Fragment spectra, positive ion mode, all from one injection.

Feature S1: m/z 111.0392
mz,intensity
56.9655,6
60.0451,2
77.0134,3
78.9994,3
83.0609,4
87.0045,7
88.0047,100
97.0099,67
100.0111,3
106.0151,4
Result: No annotation. RT 6.5 min.

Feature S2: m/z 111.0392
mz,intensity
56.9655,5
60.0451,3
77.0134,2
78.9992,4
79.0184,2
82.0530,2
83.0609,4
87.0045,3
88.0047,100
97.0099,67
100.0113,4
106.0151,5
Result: Unknown. RT 6.7 min.

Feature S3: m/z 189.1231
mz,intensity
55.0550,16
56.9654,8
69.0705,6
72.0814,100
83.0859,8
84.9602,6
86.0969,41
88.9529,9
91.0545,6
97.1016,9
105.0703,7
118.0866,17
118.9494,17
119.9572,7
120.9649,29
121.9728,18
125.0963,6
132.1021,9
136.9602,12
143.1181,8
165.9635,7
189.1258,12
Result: Ion C8H17N2O3+, likely [M+H]+ of C8H16N2O3; structure open. RT 6.8 min.
Annotated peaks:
  55.0550 C4H7+
  69.0705 C5H9+
  72.0814 C4H10N+
  83.0859 C6H11+
  86.0969 C5H12N+
  91.0545 C7H7+
  97.1016 C7H13+
  118.0866 C5H12NO2+
  132.1021 C6H14NO2+
  143.1181 C7H15N2O+
  189.1258 C8H17N2O3+ (precursor)

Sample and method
Species: Golden Syrian hamster
MS platform: Q Exactive Plus
Preparation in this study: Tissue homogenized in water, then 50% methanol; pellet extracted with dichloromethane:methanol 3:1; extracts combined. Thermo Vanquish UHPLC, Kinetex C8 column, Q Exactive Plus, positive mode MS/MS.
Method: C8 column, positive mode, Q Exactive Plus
Health: uninfected
Material: gut
Treatment: antibiotics
Title: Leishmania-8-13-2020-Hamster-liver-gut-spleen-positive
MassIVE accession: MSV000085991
